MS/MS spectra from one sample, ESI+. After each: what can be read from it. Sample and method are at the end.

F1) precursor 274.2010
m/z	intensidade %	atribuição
52.967	3
55.055	5	C4H7+
84.081	3	C5H10N+
97.101	4	C7H13+
100.075	6	C5H10NO+
101.060	15	C5H9O2+
112.076	13	C6H10NO+
156.138	14	C9H18NO+
157.169	4
174.149	6	C9H20NO2+
238.180	17	C14H24NO2+ (loss of 2 H2O)
256.228	5
274.201	100	C14H28NO4+ precursor
Assignment: Ion C14H28NO4+, likely [M+H]+ of C14H27NO4; structure open. Likely class: Fatty Acyls. Confidence 0.96. RT = 161 s.
Structure candidates for C14H27NO4 [M+H]+, most likely first: 0.16 O=C(O)CCCCCCCCNCCCCC(=O)O (in silico); 0.84 other

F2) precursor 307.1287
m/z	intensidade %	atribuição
166.037	2
178.086	7	C10H12NO2+
201.103	2
202.085	4
205.098	2	C11H13N2O2+
219.114	2
229.097	3	C13H13N2O2+ (loss of C2H6O3)
247.108	15	C13H15N2O3+ (loss of C2H4O2)
247.132	3
265.118	20	C13H17N2O4+ (loss of C2H2O)
289.117	14	C15H17N2O4+ (loss of H2O)
292.082	2
307.128	100	C15H19N2O5+ precursor
Assignment: Ion C15H19N2O5+, likely [M+H]+ of C15H18N2O5; structure open. Confidence 0.87. RT = 162 s

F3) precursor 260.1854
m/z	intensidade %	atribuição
100.112	12	C6H14N+
101.059	9	C5H9O2+
112.075	8	C6H10NO+
191.026	7
200.164	100	C11H22NO2+ (loss of C2H4O2)
260.186	53	C13H26NO4+ precursor
Assignment: Ion formula C13H26NO4+; adduct and structure open. Confidence 0.97. RT = 162 s

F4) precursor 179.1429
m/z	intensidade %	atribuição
69.070	21	C5H9+
81.070	18	C6H9+ (loss of C6H10O)
95.085	41	C7H11+ (loss of C5H8O)
105.070	21	C8H9+ (loss of C4H10O)
109.065	21	C7H9O+ (loss of C5H10)
119.085	100	C9H11+ (loss of C3H8O)
121.101	42	C9H13+ (loss of C3H6O)
123.080	23	C8H11O+ (loss of C4H8)
133.101	44	C10H13+ (loss of C2H6O)
135.117	23	C10H15+ (loss of C2H4O)
137.096	21	C9H13O+ (loss of C3H6)
161.096	25
161.132	39	C12H17+ (loss of H2O)
179.143	90	C12H19O+ precursor
Assignment: Ion formula C12H19O+; adduct and structure open. Confidence 1.00. RT = 164 s

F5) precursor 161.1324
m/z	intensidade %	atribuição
55.055	4	C4H7+
69.070	8	C5H9+ (loss of C7H8)
72.081	4
81.070	7	C6H9+ (loss of C6H8)
84.960	4
91.054	7	C7H7+ (loss of C5H10)
93.070	4	C7H9+ (loss of C5H8)
105.070	34	C8H9+ (loss of C4H8)
119.085	53	C9H11+ (loss of C3H6)
131.085	3	C10H11+ (loss of C2H6)
133.101	28	C10H13+ (loss of C2H4)
137.988	3
143.048	3
161.132	100	C12H17+ precursor
Assignment: Ion formula C12H17+; adduct and structure open. Confidence 0.99. RT = 164 s

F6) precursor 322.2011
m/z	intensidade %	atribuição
55.055	13	C4H7+
70.970	2
83.049	8	C5H7O+
85.970	2
101.060	16	C5H9O2+
176.143	3	C12H18N+
192.837	2
204.138	35	C13H18NO+
221.825	2
222.149	27	C13H20NO2+
223.151	3
322.201	100	C18H28NO4+ precursor
Assignment: Ion formula C18H28NO4+; adduct and structure open. Confidence 1.00. RT = 166 s

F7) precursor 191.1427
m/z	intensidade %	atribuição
79.054	13	C6H7+
81.070	13	C6H9+
93.070	23	C7H9+ (loss of C6H10O)
107.085	58	C8H11+ (loss of C5H8O)
119.086	13	C9H11+ (loss of C4H8O)
121.101	33	C9H13+ (loss of C4H6O)
131.086	26	C10H11+ (loss of C3H8O)
133.101	16	C10H13+ (loss of C3H6O)
135.117	19	C10H15+ (loss of C3H4O)
145.101	22	C11H13+ (loss of C2H6O)
147.116	18	C11H15+ (loss of C2H4O)
163.148	31	C12H19+ (loss of CO)
173.132	39	C13H17+ (loss of H2O)
191.143	100	C13H19O+ precursor
Assignment: Ion formula C13H19O+; adduct and structure open. Confidence 1.00. RT = 172 s

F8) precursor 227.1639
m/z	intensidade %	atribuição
83.086	13	C6H11+
90.977	17
93.070	16	C7H9+
95.085	16	C7H11+
107.085	31	C8H11+
109.101	12	C8H13+
121.101	22	C9H13+
135.116	11	C10H15+ (loss of C3H8O3)
150.091	16
163.148	100	C12H19+ (loss of CH2O2 + H2O)
167.070	12
191.143	13	C13H19O+ (loss of 2 H2O)
209.153	69	C13H21O2+ (loss of H2O)
227.160	10
Assignment: Ion C13H23O3+, likely [M+H]+ of C13H22O3; structure open. Confidence 0.89. RT = 173 s

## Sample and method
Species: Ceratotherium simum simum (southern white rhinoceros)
MS platform: Q Exactive
Study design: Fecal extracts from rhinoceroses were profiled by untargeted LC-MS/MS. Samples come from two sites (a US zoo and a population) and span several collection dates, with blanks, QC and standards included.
Sex: female
Extract: methanol-water (1:1)
Health: healthy
Material: feces
Setting: zoo
Latitude and longitude as deposited: 32.88 N, 117.23 W
Method: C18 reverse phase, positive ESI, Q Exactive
Data set: SD Zoo - Rhino fecal samples 2019
Keywords: Rhino, fecal
Repository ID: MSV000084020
